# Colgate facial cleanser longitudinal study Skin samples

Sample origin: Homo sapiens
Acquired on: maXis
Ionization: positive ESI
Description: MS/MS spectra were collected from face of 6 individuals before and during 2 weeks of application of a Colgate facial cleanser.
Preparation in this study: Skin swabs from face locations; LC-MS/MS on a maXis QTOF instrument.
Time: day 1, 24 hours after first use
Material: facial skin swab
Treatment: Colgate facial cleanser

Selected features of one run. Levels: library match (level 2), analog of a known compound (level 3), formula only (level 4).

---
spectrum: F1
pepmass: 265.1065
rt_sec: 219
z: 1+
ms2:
  - [107.051, 11]
  - [156.058, 20]
  - [166.086, 12]
  - [173.060, 74, "C11H9O2+"]
  - [185.077, 13]
  - [187.079, 11]
  - [188.048, 9]
  - [189.090, 12, "C12H13O2+"]
  - [190.063, 43]
  - [191.067, 34]
  - [205.086, 100, "C12H13O3+"]
  - [206.089, 15]
  - [207.036, 11]
  - [217.089, 25]
  - [218.094, 12]
  - [219.101, 11, "C13H15O3+"]
  - [223.095, 25, "C12H15O4+"]
  - [231.062, 15]
  - [235.094, 30, "C13H15O4+"]
  - [247.092, 10]
  - [247.182, 17]
  - [248.102, 10]
Assignment: Ion formula C14H17O5+; adduct and structure open. Confidence 0.99.
Chance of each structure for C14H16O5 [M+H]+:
- COC(=O)C1=C(O)CCc2c1ccc(OC)c2OC: 14%
- 2-(3,4-dimethoxyphenyl)-4-methoxy-2,3-dihydropyran-6-one, COC1=CC(=O)OC(c2ccc(OC)c(OC)c2)C1: 4%
- not listed: 82%

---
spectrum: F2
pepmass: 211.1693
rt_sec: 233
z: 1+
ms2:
  - [75.047, 10]
  - [95.084, 9, "C7H11+"]
  - [99.045, 50, "C5H7O2+"]
  - [105.037, 10]
  - [105.068, 20]
  - [107.086, 9, "C8H11+"]
  - [109.100, 10, "C8H13+"]
  - [116.005, 11]
  - [119.080, 8]
  - [120.088, 8]
  - [133.103, 18]
  - [135.117, 49, "C10H15+"]
  - [141.095, 10]
  - [143.985, 7]
  - [153.131, 18]
  - [175.112, 23]
  - [175.149, 100, "C13H19+"]
  - [176.146, 15]
  - [193.103, 14]
  - [193.160, 48]
  - [194.164, 7]
  - [211.171, 56, "C13H23O2+ precursor"]
Assignment: Ion formula C13H23O2+; adduct and structure open. Confidence 0.98.

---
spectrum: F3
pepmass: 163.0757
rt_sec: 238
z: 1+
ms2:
  - [103.057, 7]
  - [105.033, 35, "C7H5O+"]
  - [107.054, 13]
  - [163.076, 100, "C10H11O2+ precursor"]
Assignment: Ion formula C10H11O2+; adduct and structure open. May be an in-source fragment. Confidence 0.95.

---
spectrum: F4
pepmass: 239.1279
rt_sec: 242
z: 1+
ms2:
  - [105.034, 15, "C7H5O+"]
  - [117.089, 4]
  - [163.075, 100, "C10H11O2+"]
  - [164.080, 12]
  - [239.129, 3, "C13H19O4+ precursor"]
Assignment: C13H19O4+; most likely C13H18O4 as [M+H]+. No structure assigned. Class: Benzene and substituted derivatives. Confidence 1.00.
Chance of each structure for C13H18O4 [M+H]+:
- 1-(2-hydroxypropoxy)propan-2-yl benzoate, CC(O)COCC(C)OC(=O)c1ccccc1: 30%
- 3-(3-hydroxypropoxy)propyl benzoate, O=C(OCCCOCCCO)c1ccccc1: 12%
- 2-(2-hydroxypropoxy)propyl benzoate, CC(O)COC(C)COC(=O)c1ccccc1: 6%
- 1-(1-hydroxypropan-2-yloxy)propan-2-yl benzoate, CC(CO)OCC(C)OC(=O)c1ccccc1: 6%
- 2-(1-hydroxypropan-2-yloxy)propyl benzoate, CC(CO)OC(C)COC(=O)c1ccccc1: 3%
- not listed: 43%

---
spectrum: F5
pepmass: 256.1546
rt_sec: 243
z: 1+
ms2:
  - [105.033, 17, "C7H5O+"]
  - [163.075, 100, "C10H11O2+"]
  - [164.079, 11]
  - [239.128, 33, "C13H19O4+"]
Assignment: C13H22NO4+; most likely C13H18O4 as [M+NH4]+. No structure assigned. Class: Benzene and substituted derivatives. Confidence 0.98.

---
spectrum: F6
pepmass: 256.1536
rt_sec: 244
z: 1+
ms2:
  - [105.036, 12]
  - [163.076, 100, "C10H11O2+"]
  - [164.082, 6]
  - [239.125, 24]
Assignment: Ion formula C13H22NO4+; adduct and structure open. Another ion of the same compound would help confirm this. Confidence 0.97.

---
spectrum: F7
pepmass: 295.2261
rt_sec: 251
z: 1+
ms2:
  - [81.071, 7, "C6H9+"]
  - [93.072, 10]
  - [94.070, 5]
  - [97.102, 7, "C7H13+"]
  - [99.082, 12]
  - [100.085, 6]
  - [111.080, 8, "C7H11O+"]
  - [113.096, 6, "C7H13O+"]
  - [125.095, 10, "C8H13O+"]
  - [135.118, 8]
  - [149.123, 5]
  - [150.104, 5]
  - [151.114, 17]
  - [163.112, 8, "C11H15O+"]
  - [165.127, 8, "C11H17O+"]
  - [175.152, 9]
  - [189.113, 27]
  - [241.190, 14]
  - [259.203, 17, "C18H27O+"]
  - [277.217, 100, "C18H29O2+"]
  - [278.215, 16]
  - [295.226, 38, "C18H31O3+ precursor"]
Assignment: Ion formula C18H31O3+; adduct and structure open. Confidence 1.00.
Chance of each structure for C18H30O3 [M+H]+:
- 8-(5-hexylfuran-2-yl)octanoic acid, CCCCCCc1ccc(CCCCCCCC(=O)O)o1: 10%
- 5-pentyl-2-furannonanoic acid, CCCCCc1ccc(CCCCCCCCC(=O)O)o1: 4%
- not listed: 86%

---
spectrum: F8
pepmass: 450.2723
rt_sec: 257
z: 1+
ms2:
  - [125.058, 6]
  - [125.096, 6, "C8H13O+"]
  - [153.090, 4, "C9H13O2+"]
  - [171.099, 7]
  - [189.113, 12, "C9H17O4+"]
  - [194.079, 4]
  - [227.128, 70, "C12H19O4+"]
  - [228.129, 7]
  - [233.075, 6]
  - [233.148, 4]
  - [245.139, 100, "C12H21O5+"]
  - [246.143, 21]
  - [249.153, 4]
  - [280.164, 4]
  - [291.149, 4]
  - [293.168, 4]
  - [360.108, 4]
  - [363.217, 4]
  - [391.253, 4]
  - [397.223, 11, "C21H33O7+"]
  - [415.233, 86, "C21H35O8+"]
  - [416.236, 15]
Assignment: Tentative composition C21H40NO9+.

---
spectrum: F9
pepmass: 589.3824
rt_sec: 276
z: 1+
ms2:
  - [85.100, 6, "C6H13+"]
  - [97.102, 13, "C7H13+"]
  - [99.115, 8]
  - [111.116, 8, "C8H15+"]
  - [113.134, 7]
  - [125.132, 15, "C9H17+"]
  - [151.043, 5, "C5H11O3S+"]
  - [165.058, 8, "C6H13O3S+"]
  - [179.074, 14, "C7H15O3S+"]
  - [193.091, 31, "C8H17O3S+"]
  - [194.091, 6]
  - [207.105, 45, "C9H19O3S+"]
  - [208.107, 4]
  - [211.073, 5]
  - [221.120, 34, "C10H21O3S+"]
  - [222.121, 5]
  - [235.132, 10, "C14H19O3+"]
  - [277.183, 100, "C14H29O3S+"]
  - [278.186, 20]
  - [279.176, 5]
  - [295.131, 7]
  - [295.185, 4]
Assignment: Ion formula C28H61O8S2+; adduct and structure open. Confidence 0.96.

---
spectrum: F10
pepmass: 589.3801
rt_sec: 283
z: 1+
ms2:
  - [83.087, 8, "C6H11+"]
  - [85.101, 7, "C6H13+"]
  - [97.101, 17, "C7H13+"]
  - [99.119, 17]
  - [125.132, 22, "C9H17+"]
  - [139.143, 8]
  - [165.060, 7]
  - [179.073, 25, "C7H15O3S+"]
  - [180.073, 7]
  - [193.090, 35, "C8H17O3S+"]
  - [195.215, 7]
  - [197.090, 8]
  - [207.105, 30, "C9H19O3S+"]
  - [208.111, 13]
  - [209.101, 7]
  - [221.119, 51, "C10H21O3S+"]
  - [223.118, 8]
  - [235.135, 20, "C11H23O3S+"]
  - [277.181, 100]
  - [278.187, 18]
  - [295.191, 6]
  - [296.193, 8]
Assignment: Ion formula C28H61O8S2+; adduct and structure open. Confidence 0.96.

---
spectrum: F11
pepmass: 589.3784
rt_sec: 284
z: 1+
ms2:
  - [85.103, 10]
  - [97.102, 13, "C7H13+"]
  - [99.118, 7, "C7H15+"]
  - [111.117, 22, "C8H15+"]
  - [125.132, 24, "C9H17+"]
  - [139.150, 7]
  - [165.059, 10, "C6H13O3S+"]
  - [179.074, 30, "C7H15O3S+"]
  - [193.089, 35, "C8H17O3S+"]
  - [195.208, 10]
  - [207.106, 75, "C9H19O3S+"]
  - [208.108, 7]
  - [211.099, 7, "C8H19O4S+"]
  - [221.121, 58, "C10H21O3S+"]
  - [222.124, 6]
  - [225.115, 5, "C9H21O4S+"]
  - [235.140, 13]
  - [236.143, 4]
  - [277.184, 100, "C14H29O3S+"]
  - [278.187, 13]
  - [295.195, 18, "C14H31O4S+"]
  - [296.192, 5]
Assignment: Ion formula C28H61O8S2+; adduct and structure open. Confidence 0.96.

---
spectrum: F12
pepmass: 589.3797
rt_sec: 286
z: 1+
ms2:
  - [85.103, 10]
  - [97.100, 20, "C7H13+"]
  - [99.117, 8, "C7H15+"]
  - [111.115, 16]
  - [113.132, 9, "C8H17+"]
  - [125.131, 12, "C9H17+"]
  - [139.147, 6, "C10H19+"]
  - [165.059, 8]
  - [179.076, 37]
  - [180.074, 6]
  - [193.089, 42, "C8H17O3S+"]
  - [195.084, 8, "C11H15OS+"]
  - [207.107, 37]
  - [211.101, 5, "C8H19O4S+"]
  - [221.122, 49, "C10H21O3S+"]
  - [222.131, 5]
  - [235.136, 13, "C11H23O3S+"]
  - [236.135, 5]
  - [277.184, 100, "C14H29O3S+"]
  - [278.186, 16]
  - [279.177, 5]
  - [295.186, 16]
Assignment: Ion formula C28H61O8S2+; adduct and structure open. Confidence 0.96.

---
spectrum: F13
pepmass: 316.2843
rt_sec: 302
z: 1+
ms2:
  - [95.088, 14]
  - [105.066, 8]
  - [111.116, 11, "C8H15+"]
  - [113.058, 10]
  - [115.076, 8, "C6H11O2+"]
  - [123.116, 14, "C9H15+"]
  - [137.136, 12]
  - [139.149, 9, "C10H19+"]
  - [149.061, 11]
  - [179.073, 10]
  - [207.101, 12]
  - [212.190, 8]
  - [233.188, 9]
  - [250.256, 10]
  - [262.257, 14]
  - [263.238, 11, "C18H31O+"]
  - [279.251, 8]
  - [280.263, 100, "C18H34NO+"]
  - [281.263, 26]
  - [298.267, 13]
  - [299.283, 9]
  - [316.284, 39, "C18H38NO3+ precursor"]
Assignment: Ion formula C18H38NO3+; adduct and structure open. Confidence 0.96.
Chance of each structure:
- FA 18:1+1O, CCCCCCCCC1OC1CCCCCCCC(=O)O as [M+NH4]+: 9%
- CC1NC(CCCCCCCCCCC(O)CO)CCC1O as [M+H]+: 5%
- not listed: 86%

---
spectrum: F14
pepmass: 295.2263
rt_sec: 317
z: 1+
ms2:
  - [97.064, 11, "C6H9O+"]
  - [107.084, 13, "C8H11+"]
  - [108.089, 10]
  - [120.091, 9]
  - [121.100, 9, "C9H13+"]
  - [123.115, 7]
  - [125.095, 14, "C8H13O+"]
  - [136.128, 9]
  - [146.118, 8]
  - [169.118, 8]
  - [173.140, 9]
  - [181.161, 12]
  - [189.113, 20]
  - [203.090, 8]
  - [211.132, 10, "C12H19O3+"]
  - [225.181, 8]
  - [237.148, 8, "C14H21O3+"]
  - [277.215, 100, "C18H29O2+"]
  - [278.220, 42]
  - [279.237, 13]
  - [293.208, 9]
  - [295.229, 51, "C18H31O3+ precursor"]
Assignment: Ion formula C18H31O3+; adduct and structure open. Confidence 0.99.

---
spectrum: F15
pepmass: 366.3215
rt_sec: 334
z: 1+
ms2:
  - [89.061, 11]
  - [97.104, 5]
  - [117.088, 6]
  - [133.083, 8]
  - [135.119, 5]
  - [177.119, 3]
  - [178.112, 4]
  - [191.150, 9]
  - [195.124, 7]
  - [243.241, 3]
  - [266.181, 5]
  - [267.154, 5]
  - [281.227, 3]
  - [305.212, 4]
  - [347.290, 3]
  - [349.292, 100, "C19H41O5+"]
  - [350.302, 13]
  - [351.288, 4]
  - [352.243, 5]
Assignment: Ion formula C19H44NO5+; adduct and structure open. Another ion of the same compound would help confirm this. Confidence 0.93.

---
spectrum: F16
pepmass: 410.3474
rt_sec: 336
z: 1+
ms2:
  - [90.061, 4]
  - [95.088, 4]
  - [107.074, 5]
  - [120.994, 4]
  - [133.086, 12]
  - [135.101, 4, "C6H15O3+"]
  - [177.111, 3]
  - [188.150, 3]
  - [195.135, 3]
  - [218.204, 4]
  - [227.091, 4]
  - [239.153, 11]
  - [289.165, 4]
  - [295.124, 4]
  - [357.234, 4]
  - [359.165, 5]
  - [375.272, 4]
  - [393.256, 4]
  - [393.322, 100, "C21H45O6+"]
  - [394.328, 20]
  - [395.325, 4]
  - [410.345, 22, "C21H48NO6+ precursor"]
Assignment: C21H48NO6+; most likely C21H44O6 as [M+NH4]+. No structure assigned. Class: Organooxygen compounds. Confidence 0.90.
Chance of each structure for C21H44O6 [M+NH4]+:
- 2-[2-[2-[2-(2-undecoxyethoxy)ethoxy]ethoxy]ethoxy]ethanol, CCCCCCCCCCCOCCOCCOCCOCCOCCO: 45%
- CC(C)CCCCCCCCOCCOCCOCCOCCOCCO: 9%
- CCC(C)CCCCCCCOCCOCCOCCOCCOCCO: 7%
- CCCCCCCC(C)CCOCCOCCOCCOCCOCCO: 4%
- not listed: 35%

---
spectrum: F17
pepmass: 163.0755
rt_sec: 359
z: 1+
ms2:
  - [105.034, 22, "C7H5O+"]
  - [163.076, 100, "C10H11O2+ precursor"]
Assignment: Ion formula C10H11O2+; adduct and structure open. May be an in-source fragment. Confidence 0.93.

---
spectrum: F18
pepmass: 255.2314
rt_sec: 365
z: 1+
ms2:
  - [85.101, 12, "C6H13+"]
  - [93.069, 8, "C7H9+"]
  - [95.087, 19]
  - [97.103, 8]
  - [101.062, 8]
  - [111.081, 11, "C7H11O+"]
  - [115.076, 15, "C6H11O2+"]
  - [125.097, 17]
  - [137.130, 9]
  - [139.112, 15, "C9H15O+"]
  - [143.105, 10, "C8H15O2+"]
  - [163.145, 16]
  - [167.143, 21, "C11H19O+"]
  - [171.143, 11]
  - [181.157, 19, "C12H21O+"]
  - [199.167, 23]
  - [213.180, 11]
  - [219.211, 53, "C16H27+"]
  - [220.212, 19]
  - [237.220, 100, "C16H29O+"]
  - [238.225, 19]
  - [255.230, 55, "C16H31O2+ precursor"]
Assignment: Ion formula C16H31O2+; adduct and structure open. May be an in-source fragment. Confidence 1.00.

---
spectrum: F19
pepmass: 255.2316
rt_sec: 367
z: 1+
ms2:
  - [111.081, 12, "C7H11O+"]
  - [113.131, 14, "C8H17+"]
  - [125.096, 28, "C8H13O+"]
  - [129.092, 14]
  - [137.101, 14]
  - [139.111, 17, "C9H15O+"]
  - [141.170, 12]
  - [149.133, 18]
  - [151.148, 18, "C11H19+"]
  - [153.126, 13, "C10H17O+"]
  - [154.132, 13]
  - [157.117, 13]
  - [163.143, 18]
  - [168.137, 12]
  - [171.142, 31]
  - [198.111, 12]
  - [219.209, 39, "C16H27+"]
  - [220.218, 17]
  - [237.145, 13]
  - [237.222, 100, "C16H29O+"]
  - [238.223, 22]
  - [255.231, 42, "C16H31O2+ precursor"]
Assignment: Ion formula C16H31O2+; adduct and structure open. May be an in-source fragment. Confidence 1.00.

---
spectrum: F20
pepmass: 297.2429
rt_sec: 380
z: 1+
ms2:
  - [81.065, 9]
  - [91.058, 7]
  - [93.073, 11]
  - [109.066, 8, "C7H9O+"]
  - [109.097, 9]
  - [119.086, 10, "C9H11+"]
  - [125.093, 6]
  - [135.117, 15, "C10H15+"]
  - [137.134, 8]
  - [149.096, 10, "C10H13O+"]
  - [150.105, 7]
  - [166.127, 8]
  - [179.146, 7]
  - [191.139, 7]
  - [212.989, 7]
  - [243.208, 8]
  - [257.246, 17]
  - [261.219, 15, "C18H29O+"]
  - [277.211, 7]
  - [279.232, 100, "C18H31O2+"]
  - [295.225, 13]
  - [297.240, 38, "C18H33O3+ precursor"]
Assignment: Ion formula C18H33O3+; adduct and structure open. Confidence 1.00.

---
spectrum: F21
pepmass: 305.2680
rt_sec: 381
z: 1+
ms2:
  - [85.101, 23, "C6H13+"]
  - [89.060, 19]
  - [99.119, 8]
  - [119.088, 8]
  - [133.086, 15]
  - [137.135, 13]
  - [151.097, 100, "C6H15O4+"]
  - [161.096, 8]
  - [169.122, 11]
  - [201.126, 6]
  - [211.204, 10, "C14H27O+"]
  - [212.205, 11]
  - [236.168, 18]
  - [244.226, 7]
  - [269.233, 9]
  - [272.123, 8]
  - [285.248, 9]
  - [286.249, 8]
  - [287.222, 16]
  - [289.179, 11]
  - [303.194, 15]
  - [305.269, 31, "C17H37O4+ precursor"]
Assignment: C17H37O4+; most likely C17H36O4 as [M+H]+. No structure assigned. Confidence 0.93.
Chance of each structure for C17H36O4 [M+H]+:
- 2-[2-(2-undecoxyethoxy)ethoxy]ethanol, CCCCCCCCCCCOCCOCCOCCO: 30%
- 2-[2-[2-(3-methyldecoxy)ethoxy]ethoxy]ethanol, CCCCCCCC(C)CCOCCOCCOCCO: 5%
- 2-[2-[2-(2-methyldecoxy)ethoxy]ethoxy]ethanol, CCCCCCCCC(C)COCCOCCOCCO: 3%
- not listed: 62%

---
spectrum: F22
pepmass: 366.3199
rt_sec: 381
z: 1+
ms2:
  - [85.066, 4]
  - [133.085, 4]
  - [177.113, 6]
  - [195.123, 20, "C8H19O5+"]
  - [283.220, 4]
  - [349.294, 100, "C19H41O5+"]
  - [350.294, 14]
  - [351.297, 4]
  - [364.243, 4]
Assignment: C19H44NO5+; most likely C19H40O5 as [M+NH4]+. No structure assigned. Class: Organooxygen compounds. Confidence 0.96.
Chance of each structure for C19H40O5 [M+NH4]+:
- 2-[2-[2-(2-undecoxyethoxy)ethoxy]ethoxy]ethanol, CCCCCCCCCCCOCCOCCOCCOCCO: 16%
- 2-[2-[2-[2-(9-methyldecoxy)ethoxy]ethoxy]ethoxy]ethanol, CC(C)CCCCCCCCOCCOCCOCCOCCO: 6%
- 2-[2-[2-[2-(8-methyldecoxy)ethoxy]ethoxy]ethoxy]ethanol, CCC(C)CCCCCCCOCCOCCOCCOCCO: 4%
- not listed: 74%

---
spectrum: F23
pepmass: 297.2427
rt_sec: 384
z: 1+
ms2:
  - [95.085, 12, "C7H11+"]
  - [97.099, 7]
  - [105.073, 4]
  - [109.102, 8, "C8H13+"]
  - [121.100, 5]
  - [135.117, 6, "C10H15+"]
  - [169.117, 5]
  - [169.158, 4, "C11H21O+"]
  - [183.137, 100, "C11H19O2+"]
  - [184.141, 17]
  - [231.176, 5, "C16H23O+"]
  - [249.182, 7]
  - [251.237, 40, "C17H31O+"]
  - [252.242, 10]
  - [261.219, 12, "C18H29O+"]
  - [271.269, 4]
  - [279.233, 80, "C18H31O2+"]
  - [280.235, 22]
  - [281.209, 5, "C17H29O3+"]
  - [281.246, 8]
  - [295.192, 5]
  - [297.241, 58]
Assignment: Ion formula C18H33O3+; adduct and structure open. Confidence 1.00.

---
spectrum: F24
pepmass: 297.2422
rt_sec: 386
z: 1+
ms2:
  - [95.086, 13, "C7H11+"]
  - [98.057, 6]
  - [109.068, 6]
  - [136.120, 6]
  - [145.099, 7]
  - [151.146, 9]
  - [165.138, 6]
  - [169.160, 6]
  - [177.166, 6]
  - [183.139, 45]
  - [195.146, 6]
  - [223.169, 7, "C14H23O2+"]
  - [233.228, 12, "C17H29+"]
  - [237.216, 7]
  - [251.236, 26, "C17H31O+"]
  - [261.219, 16, "C18H29O+"]
  - [263.232, 7]
  - [279.233, 100, "C18H31O2+"]
  - [280.238, 32]
  - [281.249, 8]
  - [295.231, 7]
  - [297.241, 21, "C18H33O3+ precursor"]
Assignment: Ion formula C18H33O3+; adduct and structure open. Confidence 0.99.

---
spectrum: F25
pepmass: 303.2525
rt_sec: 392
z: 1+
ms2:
  - [95.086, 13, "C7H11+"]
  - [97.102, 5, "C7H13+"]
  - [107.071, 4]
  - [108.078, 3]
  - [109.107, 6]
  - [123.119, 15]
  - [193.198, 5]
  - [211.206, 84, "C14H27O+"]
  - [212.210, 11]
  - [229.215, 12, "C14H29O2+"]
  - [285.243, 100, "C17H33O3+"]
  - [286.247, 16]
  - [303.255, 6, "C17H35O4+ precursor"]
Assignment: MG 14:0, C17H34O4, [M+H]+ (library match). Belongs to monoacylglycerol.
